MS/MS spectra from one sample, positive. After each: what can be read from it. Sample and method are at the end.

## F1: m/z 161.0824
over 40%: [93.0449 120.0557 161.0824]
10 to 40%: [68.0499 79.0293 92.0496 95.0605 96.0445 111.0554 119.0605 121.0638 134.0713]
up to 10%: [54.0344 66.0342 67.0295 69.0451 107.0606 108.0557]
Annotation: Ion formula C8H9N4+; adduct and structure open. Estimated probability 1.00. It comes off at 0.0 min.
Fragment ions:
- 54.0344 C3H4N+
- 66.0342 C4H4N+ loss of C4H5N3
- 67.0295 C3H3N2+ loss of C5H6N2
- 68.0499 C4H6N+ loss of C4H3N3
- 69.0451 C3H5N2+ loss of C5H4N2
- 79.0293 C4H3N2+ loss of C4H6N2
- 92.0496 C6H6N+ loss of C2H3N3
- 93.0449 C5H5N2+ loss of C3H4N2
- 95.0605 C5H7N2+ loss of C3H2N2
- 107.0606 C6H7N2+ loss of C2H2N2
- 108.0557 C5H6N3+ loss of C3H3N
- 119.0605 C7H7N2+ loss of CH2N2
- 120.0557 C6H6N3+ loss of C2H3N
- 121.0638 C6H7N3+•
- 134.0713 C7H8N3+ loss of HCN
- 161.0824 C8H9N4+ precursor

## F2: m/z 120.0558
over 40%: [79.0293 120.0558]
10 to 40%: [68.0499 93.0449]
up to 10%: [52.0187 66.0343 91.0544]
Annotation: Ion formula C6H6N3+; adduct and structure open. Estimated probability 1.00. It comes off at 0.0 min.
Fragment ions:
- 52.0187 C3H2N+ loss of C3H4N2
- 66.0343 C4H4N+ loss of C2H2N2
- 79.0293 C4H3N2+ loss of C2H3N
- 93.0449 C5H5N2+ loss of HCN
- 120.0558 C6H6N3+ precursor

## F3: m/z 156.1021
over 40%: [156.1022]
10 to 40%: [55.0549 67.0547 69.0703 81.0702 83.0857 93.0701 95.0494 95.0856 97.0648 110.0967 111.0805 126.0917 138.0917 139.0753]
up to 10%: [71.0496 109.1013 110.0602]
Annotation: Ion formula C8H14NO2+; adduct and structure open. Estimated probability 0.99. It comes off at 0.1 min.
Fragment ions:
- 55.0549 C4H7+
- 67.0547 C5H7+ loss of C3H7NO2
- 69.0703 C5H9+ loss of C3H5NO2
- 71.0496 C4H7O+ loss of C4H7NO
- 81.0702 C6H9+ loss of C2H5NO2
- 83.0857 C6H11+ loss of C2H3NO2
- 93.0701 C7H9+ loss of CH5NO2
- 95.0494 C6H7O+ loss of C2H7NO
- 95.0856 C7H11+ loss of CH3NO2
- 97.0648 C6H9O+ loss of C2H5NO
- 110.0602 C6H8NO+ loss of C2H6O
- 110.0967 C7H12N+ loss of CH2O2
- 111.0805 C7H11O+ loss of CH3NO
- 126.0917 C7H12NO+ loss of CH2O
- 138.0917 C8H12NO+ loss of H2O
- 139.0753 C8H11O2+ loss of NH3
- 156.1022 C8H14NO2+ precursor

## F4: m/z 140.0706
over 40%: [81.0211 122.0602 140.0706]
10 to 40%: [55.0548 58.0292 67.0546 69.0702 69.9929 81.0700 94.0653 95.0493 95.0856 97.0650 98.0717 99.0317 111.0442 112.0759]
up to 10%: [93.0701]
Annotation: Ion formula C7H10NO2+; adduct and structure open. Estimated probability 0.98. It comes off at 0.1 min.
Fragment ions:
- 55.0548 C4H7+ loss of C3H3NO2
- 58.0292 C2H4NO+ loss of C5H6O
- 67.0546 C5H7+ loss of C2H3NO2
- 69.0702 C5H9+ loss of C2HNO2
- 69.9929 C2NO2+ loss of C5H10
- 81.0211 C4H3NO+•
- 81.0700 C6H9+ loss of CHNO2
- 94.0653 C6H8N+ loss of CH2O2
- 95.0493 C6H7O+ loss of CH3NO
- 97.0650 C6H9O+ loss of HNCO
- 111.0442 C6H7O2+ loss of CH3N
- 112.0759 C6H10NO+ loss of CO
- 122.0602 C7H8NO+ loss of H2O
- 140.0706 C7H10NO2+ precursor

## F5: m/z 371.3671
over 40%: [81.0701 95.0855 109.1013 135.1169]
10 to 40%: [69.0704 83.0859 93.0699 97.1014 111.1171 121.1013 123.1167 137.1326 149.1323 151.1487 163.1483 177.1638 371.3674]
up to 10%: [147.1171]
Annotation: Ion formula C27H47+; adduct and structure open. Class: Steroids and steroid derivatives. Estimated probability 1.00. It comes off at 0.1 min.
Fragment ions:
- 69.0704 C5H9+
- 81.0701 C6H9+
- 83.0859 C6H11+
- 93.0699 C7H9+
- 95.0855 C7H11+
- 97.1014 C7H13+
- 109.1013 C8H13+
- 111.1171 C8H15+
- 121.1013 C9H13+
- 123.1167 C9H15+
- 135.1169 C10H15+
- 137.1326 C10H17+
- 147.1171 C11H15+
- 149.1323 C11H17+
- 151.1487 C11H19+
- 163.1483 C12H19+
- 177.1638 C13H21+
- 371.3674 C27H47+ precursor

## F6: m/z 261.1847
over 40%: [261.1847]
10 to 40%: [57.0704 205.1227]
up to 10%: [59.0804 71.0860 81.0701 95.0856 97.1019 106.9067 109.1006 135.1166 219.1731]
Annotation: Ion formula C17H25O2+; adduct and structure open. Estimated probability 0.99. It comes off at 0.1 min.
Fragment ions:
- 57.0704 C4H9+
- 71.0860 C5H11+
- 81.0701 C6H9+
- 95.0856 C7H11+
- 97.1019 C7H13+
- 109.1006 C8H13+
- 135.1166 C10H15+
- 205.1227 C13H17O2+ loss of C4H8
- 261.1847 C17H25O2+ precursor
Structure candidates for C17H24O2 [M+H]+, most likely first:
- 1-(3,5-ditert-butyl-4-hydroxyphenyl)prop-2-en-1-one, C=CC(=O)c1cc(C(C)(C)C)c(O)c(C(C)(C)C)c1 8%
- 6,8-ditert-butyl-3,4-dihydrochromen-2-one, CC(C)(C)c1cc2c(c(C(C)(C)C)c1)OC(=O)CC2 3%
- CC(=O)c1cc(C(C)(C)C)c(C=O)c(C(C)(C)C)c1 (in silico) 3%
- something else 86%

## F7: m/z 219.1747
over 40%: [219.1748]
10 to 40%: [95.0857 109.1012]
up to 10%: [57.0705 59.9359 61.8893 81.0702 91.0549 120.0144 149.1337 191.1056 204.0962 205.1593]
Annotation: Ion formula C15H23O+; adduct and structure open. Estimated probability 0.98. It comes off at 0.2 min.
Fragment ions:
- 57.0705 C4H9+
- 81.0702 C6H9+
- 91.0549 C7H7+
- 95.0857 C7H11+
- 109.1012 C8H13+
- 205.1593 C14H21O+ loss of CH2
- 219.1748 C15H23O+ precursor
Structure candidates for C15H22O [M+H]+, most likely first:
- CC1=CCC(C2=CCC(C=O)CC2)C1(C)C 17%
- CC1=CCC(C2=CCCC(C=O)C2)C1(C)C 12%
- CC1C2C(C)C23CCC2OC=CCC2(C)C13 4%
- something else 67%

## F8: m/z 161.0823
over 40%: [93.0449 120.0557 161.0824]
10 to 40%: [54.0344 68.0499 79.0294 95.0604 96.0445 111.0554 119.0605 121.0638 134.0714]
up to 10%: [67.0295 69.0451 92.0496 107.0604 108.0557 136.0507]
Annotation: Ion formula C8H9N4+; adduct and structure open. Estimated probability 1.00. It comes off at 0.2 min.
Fragment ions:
- 54.0344 C3H4N+
- 67.0295 C3H3N2+ loss of C5H6N2
- 68.0499 C4H6N+ loss of C4H3N3
- 69.0451 C3H5N2+ loss of C5H4N2
- 79.0294 C4H3N2+ loss of C4H6N2
- 92.0496 C6H6N+ loss of C2H3N3
- 93.0449 C5H5N2+ loss of C3H4N2
- 95.0604 C5H7N2+ loss of C3H2N2
- 107.0604 C6H7N2+ loss of C2H2N2
- 108.0557 C5H6N3+ loss of C3H3N
- 119.0605 C7H7N2+ loss of CH2N2
- 120.0557 C6H6N3+ loss of C2H3N
- 121.0638 C6H7N3+•
- 134.0714 C7H8N3+ loss of HCN
- 161.0824 C8H9N4+ precursor

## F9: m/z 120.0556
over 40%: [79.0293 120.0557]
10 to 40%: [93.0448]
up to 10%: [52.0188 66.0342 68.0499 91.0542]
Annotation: Ion formula C6H6N3+; adduct and structure open. Estimated probability 1.00. It comes off at 0.2 min.
Fragment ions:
- 52.0188 C3H2N+ loss of C3H4N2
- 66.0342 C4H4N+ loss of C2H2N2
- 79.0293 C4H3N2+ loss of C2H3N
- 93.0448 C5H5N2+ loss of HCN
- 120.0557 C6H6N3+ precursor

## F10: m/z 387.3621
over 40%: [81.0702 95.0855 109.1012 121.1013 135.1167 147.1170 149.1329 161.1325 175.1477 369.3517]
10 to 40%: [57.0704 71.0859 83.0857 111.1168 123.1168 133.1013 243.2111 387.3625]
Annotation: Likely formula C27H46O ([M+H]+, ion C27H47O+). Estimated probability 0.96. It comes off at 0.2 min.
Fragment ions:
- 57.0704 C4H9+
- 71.0859 C5H11+
- 81.0702 C6H9+
- 83.0857 C6H11+
- 95.0855 C7H11+
- 109.1012 C8H13+
- 111.1168 C8H15+
- 121.1013 C9H13+
- 123.1168 C9H15+
- 133.1013 C10H13+
- 135.1167 C10H15+
- 147.1170 C11H15+
- 149.1329 C11H17+
- 161.1325 C12H17+
- 175.1477 C13H19+
- 243.2111 C18H27+
- 369.3517 C27H45+ loss of H2O
- 387.3625 C27H47O+ precursor
Structure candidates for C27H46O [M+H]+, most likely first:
- Cholestan-3-One, CC(C)CCCC(C)C1CCC2C3CCC4CC(=O)CCC4(C)C3CCC12C 17%
- CC(C)CCCC(C)C1CCC2C3CCC4CC(O)CCC45CC35CCC12C 5%
- something else 78%

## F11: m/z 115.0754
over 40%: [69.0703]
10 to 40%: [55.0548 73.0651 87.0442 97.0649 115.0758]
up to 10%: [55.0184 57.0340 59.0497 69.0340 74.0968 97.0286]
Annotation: Level 3: related to the [M+H]+ ion of Mevalolactone, CC1(O)CCOC(=O)C1, with -O (-15.9949 Da). Ion C6H11O2+, neutral C6H10O2. Reads as one oxygen fewer (a deoxy form). The link is tentative. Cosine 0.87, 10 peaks. It comes off at 0.3 min.
Fragment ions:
- 55.0548 C4H7+ loss of C2H4O2
- 59.0497 C3H7O+ loss of C3H4O
- 69.0340 C4H5O+ loss of C2H6O
- 69.0703 C5H9+ loss of CH2O2
- 73.0651 C4H9O+ loss of C2H2O
- 87.0442 C4H7O2+ loss of C2H4
- 97.0649 C6H9O+ loss of H2O
- 115.0758 C6H11O2+ precursor

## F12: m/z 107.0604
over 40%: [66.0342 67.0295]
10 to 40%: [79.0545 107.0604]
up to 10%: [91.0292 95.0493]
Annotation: Ion formula C6H7N2+; adduct and structure open. Estimated probability 1.00. It comes off at 0.3 min.
Fragment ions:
- 66.0342 C4H4N+ loss of C2H3N
- 67.0295 C3H3N2+ loss of C3H4
- 107.0604 C6H7N2+ precursor

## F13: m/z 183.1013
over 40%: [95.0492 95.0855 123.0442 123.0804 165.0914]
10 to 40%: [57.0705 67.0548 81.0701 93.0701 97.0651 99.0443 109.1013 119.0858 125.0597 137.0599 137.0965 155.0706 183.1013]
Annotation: Ion formula C10H15O3+; adduct and structure open. Estimated probability 1.00. It comes off at 0.3 min.
Fragment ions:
- 57.0705 C4H9+
- 67.0548 C5H7+
- 81.0701 C6H9+
- 93.0701 C7H9+ loss of C3H6O3
- 95.0492 C6H7O+ loss of C4H8O2
- 95.0855 C7H11+ loss of C3H4O3
- 97.0651 C6H9O+ loss of C4H6O2
- 99.0443 C5H7O2+ loss of C5H8O
- 109.1013 C8H13+ loss of C2H2O3
- 119.0858 C9H11+ loss of CH2O2 + H2O
- 123.0442 C7H7O2+ loss of C3H8O
- 123.0804 C8H11O+ loss of C2H4O2
- 125.0597 C7H9O2+ loss of C3H6O
- 137.0599 C8H9O2+ loss of C2H6O
- 137.0965 C9H13O+ loss of CH2O2
- 155.0706 C8H11O3+ loss of C2H4
- 165.0914 C10H13O2+ loss of H2O
- 183.1013 C10H15O3+ precursor

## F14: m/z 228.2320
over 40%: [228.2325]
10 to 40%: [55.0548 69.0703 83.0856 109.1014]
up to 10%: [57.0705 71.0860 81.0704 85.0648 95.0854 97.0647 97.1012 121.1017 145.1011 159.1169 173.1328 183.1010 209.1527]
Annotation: Ion formula C14H30NO+; adduct and structure open. Estimated probability 0.95. It comes off at 0.4 min.
Fragment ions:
- 55.0548 C4H7+
- 57.0705 C4H9+
- 69.0703 C5H9+
- 71.0860 C5H11+
- 81.0704 C6H9+
- 83.0856 C6H11+
- 85.0648 C5H9O+
- 95.0854 C7H11+
- 97.0647 C6H9O+
- 97.1012 C7H13+
- 109.1014 C8H13+
- 121.1017 C9H13+
- 228.2325 C14H30NO+ precursor

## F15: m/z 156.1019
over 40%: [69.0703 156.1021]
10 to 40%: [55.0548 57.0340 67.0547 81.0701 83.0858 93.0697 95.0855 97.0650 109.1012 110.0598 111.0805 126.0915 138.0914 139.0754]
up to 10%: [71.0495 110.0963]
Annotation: Ion formula C8H14NO2+; adduct and structure open. Estimated probability 0.99. It comes off at 0.4 min.
Fragment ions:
- 55.0548 C4H7+
- 57.0340 C3H5O+ loss of C5H9NO
- 67.0547 C5H7+ loss of C3H7NO2
- 69.0703 C5H9+ loss of C3H5NO2
- 71.0495 C4H7O+ loss of C4H7NO
- 81.0701 C6H9+ loss of C2H5NO2
- 83.0858 C6H11+ loss of C2H3NO2
- 93.0697 C7H9+ loss of CH5NO2
- 95.0855 C7H11+ loss of CH3NO2
- 97.0650 C6H9O+ loss of C2H5NO
- 110.0598 C6H8NO+ loss of C2H6O
- 110.0963 C7H12N+ loss of CH2O2
- 111.0805 C7H11O+ loss of CH3NO
- 126.0915 C7H12NO+ loss of CH2O
- 138.0914 C8H12NO+ loss of H2O
- 139.0754 C8H11O2+ loss of NH3
- 156.1021 C8H14NO2+ precursor

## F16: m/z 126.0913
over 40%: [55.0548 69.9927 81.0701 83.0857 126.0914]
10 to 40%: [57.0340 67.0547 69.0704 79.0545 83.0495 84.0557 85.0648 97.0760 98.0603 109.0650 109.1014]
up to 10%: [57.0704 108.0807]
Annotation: Ion formula C7H12NO+; adduct and structure open. Estimated probability 1.00. It comes off at 0.4 min.
Fragment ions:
- 55.0548 C4H7+ loss of C3H5NO
- 57.0340 C3H5O+ loss of C4H7N
- 57.0704 C4H9+ loss of C3H3NO
- 67.0547 C5H7+ loss of C2H5NO
- 69.0704 C5H9+ loss of C2H3NO
- 79.0545 C6H7+ loss of CH5NO
- 81.0701 C6H9+ loss of CH3NO
- 83.0495 C5H7O+ loss of C2H5N
- 83.0857 C6H11+ loss of HNCO
- 85.0648 C5H9O+ loss of C2H3N
- 98.0603 C5H8NO+ loss of C2H4
- 108.0807 C7H10N+ loss of H2O
- 109.0650 C7H9O+ loss of NH3
- 126.0914 C7H12NO+ precursor
Structure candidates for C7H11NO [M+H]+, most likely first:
- cyclohexyl isocyanate, O=C=NC1CCCCC1 28%
- 5-ethenyl-5-methylpyrrolidin-2-one, C=CC1(C)CCC(=O)N1 5%
- something else 67%

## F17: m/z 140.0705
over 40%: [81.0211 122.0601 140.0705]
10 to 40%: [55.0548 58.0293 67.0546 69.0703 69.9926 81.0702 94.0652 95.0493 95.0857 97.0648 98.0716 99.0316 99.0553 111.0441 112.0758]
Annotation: Ion formula C7H10NO2+; adduct and structure open. Estimated probability 0.98. It comes off at 0.4 min.
Fragment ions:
- 55.0548 C4H7+ loss of C3H3NO2
- 58.0293 C2H4NO+ loss of C5H6O
- 67.0546 C5H7+ loss of C2H3NO2
- 69.0703 C5H9+ loss of C2HNO2
- 69.9926 C2NO2+ loss of C5H10
- 81.0211 C4H3NO+•
- 81.0702 C6H9+ loss of CHNO2
- 94.0652 C6H8N+ loss of CH2O2
- 95.0493 C6H7O+ loss of CH3NO
- 97.0648 C6H9O+ loss of HNCO
- 111.0441 C6H7O2+ loss of CH3N
- 112.0758 C6H10NO+ loss of CO
- 122.0601 C7H8NO+ loss of H2O
- 140.0705 C7H10NO2+ precursor

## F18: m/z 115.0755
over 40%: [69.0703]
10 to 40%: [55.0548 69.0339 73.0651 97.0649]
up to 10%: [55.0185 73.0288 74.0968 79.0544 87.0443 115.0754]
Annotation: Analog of Mevalolactone (CC1(O)CCOC(=O)C1); mass difference -15.9949, -O. That gives C6H10O2 ([M+H]+). Reads as one oxygen fewer (a deoxy form). It comes off at 0.5 min.
Fragment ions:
- 55.0548 C4H7+ loss of C2H4O2
- 69.0339 C4H5O+ loss of C2H6O
- 69.0703 C5H9+ loss of CH2O2
- 73.0651 C4H9O+ loss of C2H2O
- 79.0544 C6H7+ loss of 2 H2O
- 87.0443 C4H7O2+ loss of C2H4
- 97.0649 C6H9O+ loss of H2O
- 115.0754 C6H11O2+ precursor

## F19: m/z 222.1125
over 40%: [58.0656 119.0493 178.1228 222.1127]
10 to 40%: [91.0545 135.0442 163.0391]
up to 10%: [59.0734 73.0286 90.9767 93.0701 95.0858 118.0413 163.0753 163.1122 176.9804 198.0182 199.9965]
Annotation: Ion formula C12H16NO3+; adduct and structure open. Estimated probability 1.00. It comes off at 0.6 min.
Fragment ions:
- 58.0656 C3H8N+
- 91.0545 C7H7+
- 119.0493 C8H7O+
- 135.0442 C8H7O2+ loss of C4H9NO
- 163.0391 C9H7O3+ loss of C3H9N
- 178.1228 C11H16NO+ loss of CO2
- 222.1127 C12H16NO3+ precursor
Structure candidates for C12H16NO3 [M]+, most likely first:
- C[N+](C)(C)CC(=O)c1ccc(C(=O)O)cc1 (in silico) 9%
- C[N+](C)(C)C(C(=O)O)C(=O)c1ccccc1 (in silico) 7%
- something else 84%

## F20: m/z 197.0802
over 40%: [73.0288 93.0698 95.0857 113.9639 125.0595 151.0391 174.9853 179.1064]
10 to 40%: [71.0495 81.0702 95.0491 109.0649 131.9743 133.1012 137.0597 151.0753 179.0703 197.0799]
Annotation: Likely formula C10H12O4 ([M+H]+, ion C10H13O4+). Estimated probability 0.90. It comes off at 0.7 min.
Fragment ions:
- 71.0495 C4H7O+
- 73.0288 C3H5O2+
- 81.0702 C6H9+
- 93.0698 C7H9+
- 95.0491 C6H7O+
- 95.0857 C7H11+
- 109.0649 C7H9O+ loss of C3H4O3
- 125.0595 C7H9O2+ loss of C3H4O2
- 137.0597 C8H9O2+ loss of C2H4O2
- 151.0391 C8H7O3+ loss of C2H6O
- 151.0753 C9H11O2+ loss of CH2O2
- 179.0703 C10H11O3+ loss of H2O
- 197.0799 C10H13O4+ precursor

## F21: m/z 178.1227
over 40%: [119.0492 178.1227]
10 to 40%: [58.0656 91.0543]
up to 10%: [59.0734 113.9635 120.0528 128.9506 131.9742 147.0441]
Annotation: Ion formula C11H16NO+; adduct and structure open. Estimated probability 1.00. It comes off at 0.7 min.
Fragment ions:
- 58.0656 C3H8N+
- 91.0543 C7H7+ loss of C4H9NO
- 119.0492 C8H7O+ loss of C3H9N
- 178.1227 C11H16NO+ precursor
Structure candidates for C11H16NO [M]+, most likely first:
- (3-formylphenyl)methyl-trimethylazanium, C[N+](C)(C)Cc1cccc(C=O)c1 15%
- (2-formylphenyl)methyl-trimethylazanium, C[N+](C)(C)Cc1ccccc1C=O 15%
- trimethyl(phenacyl)azanium, C[N+](C)(C)CC(=O)c1ccccc1 15%
- (4-formylphenyl)methyl-trimethylazanium, C[N+](C)(C)Cc1ccc(C=O)cc1 4%
- something else 51%

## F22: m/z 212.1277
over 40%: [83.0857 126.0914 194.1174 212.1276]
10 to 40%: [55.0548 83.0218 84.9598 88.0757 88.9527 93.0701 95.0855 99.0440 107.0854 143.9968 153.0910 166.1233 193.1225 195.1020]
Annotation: Ion formula C11H18NO3+; adduct and structure open. Estimated probability 1.00. It comes off at 0.8 min.
Fragment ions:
- 55.0548 C4H7+
- 83.0857 C6H11+
- 88.0757 C4H10NO+
- 93.0701 C7H9+
- 95.0855 C7H11+
- 99.0440 C5H7O2+
- 107.0854 C8H11+
- 126.0914 C7H12NO+ loss of C4H6O2
- 153.0910 C9H13O2+ loss of C2H5NO
- 166.1233 C10H16NO+ loss of CH2O2
- 194.1174 C11H16NO2+ loss of H2O
- 195.1020 C11H15O3+ loss of NH3
- 212.1276 C11H18NO3+ precursor

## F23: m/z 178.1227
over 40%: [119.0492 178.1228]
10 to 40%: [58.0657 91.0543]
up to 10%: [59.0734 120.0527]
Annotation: Ion formula C11H16NO+; adduct and structure open. Class: Benzene and substituted derivatives. Estimated probability 1.00. It comes off at 0.9 min.
Fragment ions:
- 58.0657 C3H8N+
- 91.0543 C7H7+ loss of C4H9NO
- 119.0492 C8H7O+ loss of C3H9N
- 178.1228 C11H16NO+ precursor
Structure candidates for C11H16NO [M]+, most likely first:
- (3-formylphenyl)methyl-trimethylazanium, C[N+](C)(C)Cc1cccc(C=O)c1 31%
- (2-formylphenyl)methyl-trimethylazanium, C[N+](C)(C)Cc1ccccc1C=O 27%
- trimethyl(phenacyl)azanium, C[N+](C)(C)CC(=O)c1ccccc1 16%
- (4-formylphenyl)methyl-trimethylazanium, C[N+](C)(C)Cc1ccc(C=O)cc1 4%
- something else 22%

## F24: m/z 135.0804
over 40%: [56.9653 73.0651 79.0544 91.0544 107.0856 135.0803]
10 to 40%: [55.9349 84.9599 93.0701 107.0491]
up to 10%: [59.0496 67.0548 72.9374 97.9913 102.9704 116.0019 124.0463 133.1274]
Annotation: Ion formula C9H11O+; adduct and structure open. Estimated probability 1.00. It comes off at 0.9 min.
Fragment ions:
- 59.0496 C3H7O+ loss of C6H4
- 67.0548 C5H7+ loss of C4H4O
- 79.0544 C6H7+ loss of C3H4O
- 91.0544 C7H7+ loss of C2H4O
- 93.0701 C7H9+ loss of C2H2O
- 107.0491 C7H7O+ loss of C2H4
- 107.0856 C8H11+ loss of CO
- 135.0803 C9H11O+ precursor

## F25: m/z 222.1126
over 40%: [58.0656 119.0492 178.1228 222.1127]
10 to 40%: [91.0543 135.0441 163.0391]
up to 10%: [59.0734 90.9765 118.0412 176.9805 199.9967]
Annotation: Ion formula C12H16NO3+; adduct and structure open. Estimated probability 1.00. It comes off at 1.0 min.
Fragment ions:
- 58.0656 C3H8N+
- 91.0543 C7H7+
- 119.0492 C8H7O+
- 135.0441 C8H7O2+ loss of C4H9NO
- 163.0391 C9H7O3+ loss of C3H9N
- 178.1228 C11H16NO+ loss of CO2
- 222.1127 C12H16NO3+ precursor
Structure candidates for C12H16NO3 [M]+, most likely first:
- C[N+](C)(C)CC(=O)c1ccc(C(=O)O)cc1 (in silico) 10%
- C[N+](C)(C)C(C(=O)O)C(=O)c1ccccc1 (in silico) 10%
- something else 80%

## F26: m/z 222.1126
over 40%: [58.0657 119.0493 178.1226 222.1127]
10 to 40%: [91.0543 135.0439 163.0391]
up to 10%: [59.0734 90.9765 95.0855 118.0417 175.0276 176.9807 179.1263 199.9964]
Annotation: Ion formula C12H16NO3+; adduct and structure open. Estimated probability 1.00. It comes off at 1.1 min.
Fragment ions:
- 58.0657 C3H8N+
- 91.0543 C7H7+
- 119.0493 C8H7O+
- 135.0439 C8H7O2+ loss of C4H9NO
- 163.0391 C9H7O3+ loss of C3H9N
- 178.1226 C11H16NO+ loss of CO2
- 222.1127 C12H16NO3+ precursor
Structure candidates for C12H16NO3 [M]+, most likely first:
- C[N+](C)(C)CC(=O)c1ccc(C(=O)O)cc1 (in silico) 10%
- C[N+](C)(C)C(C(=O)O)C(=O)c1ccccc1 (in silico) 10%
- something else 80%

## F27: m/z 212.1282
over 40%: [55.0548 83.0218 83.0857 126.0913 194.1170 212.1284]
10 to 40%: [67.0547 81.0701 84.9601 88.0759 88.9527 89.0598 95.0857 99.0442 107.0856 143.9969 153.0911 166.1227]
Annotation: Ion formula C11H18NO3+; adduct and structure open. Estimated probability 1.00. It comes off at 1.2 min.
Fragment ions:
- 55.0548 C4H7+
- 67.0547 C5H7+
- 81.0701 C6H9+
- 83.0857 C6H11+
- 88.0759 C4H10NO+
- 95.0857 C7H11+
- 99.0442 C5H7O2+
- 107.0856 C8H11+
- 126.0913 C7H12NO+ loss of C4H6O2
- 153.0911 C9H13O2+ loss of C2H5NO
- 166.1227 C10H16NO+ loss of CH2O2
- 194.1170 C11H16NO2+ loss of H2O
- 212.1284 C11H18NO3+ precursor

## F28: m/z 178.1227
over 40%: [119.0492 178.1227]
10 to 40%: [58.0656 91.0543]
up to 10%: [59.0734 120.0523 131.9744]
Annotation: Ion formula C11H16NO+; adduct and structure open. Estimated probability 1.00. It comes off at 1.2 min.
Fragment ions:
- 58.0656 C3H8N+
- 91.0543 C7H7+ loss of C4H9NO
- 119.0492 C8H7O+ loss of C3H9N
- 178.1227 C11H16NO+ precursor
Structure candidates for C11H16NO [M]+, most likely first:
- (3-formylphenyl)methyl-trimethylazanium, C[N+](C)(C)Cc1cccc(C=O)c1 31%
- (2-formylphenyl)methyl-trimethylazanium, C[N+](C)(C)Cc1ccccc1C=O 27%
- trimethyl(phenacyl)azanium, C[N+](C)(C)CC(=O)c1ccccc1 16%
- (4-formylphenyl)methyl-trimethylazanium, C[N+](C)(C)Cc1ccc(C=O)cc1 4%
- something else 22%

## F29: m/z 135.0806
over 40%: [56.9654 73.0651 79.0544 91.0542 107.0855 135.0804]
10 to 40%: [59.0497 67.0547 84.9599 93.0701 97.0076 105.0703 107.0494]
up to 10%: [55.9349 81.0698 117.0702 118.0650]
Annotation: Ion formula C9H11O+; adduct and structure open. Estimated probability 1.00. It comes off at 1.4 min.
Fragment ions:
- 59.0497 C3H7O+ loss of C6H4
- 67.0547 C5H7+ loss of C4H4O
- 79.0544 C6H7+ loss of C3H4O
- 81.0698 C6H9+ loss of C3H2O
- 91.0542 C7H7+ loss of C2H4O
- 93.0701 C7H9+ loss of C2H2O
- 105.0703 C8H9+ loss of CH2O
- 107.0494 C7H7O+ loss of C2H4
- 107.0855 C8H11+ loss of CO
- 117.0702 C9H9+ loss of H2O
- 135.0804 C9H11O+ precursor

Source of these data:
Organism: Homo sapiens
MS platform: Q Exactive
Method: C18 positive ESI, Q Exactive
Run type: standard
Material: standard mix of compounds
Data set: Amerindians UrbanizationGradient
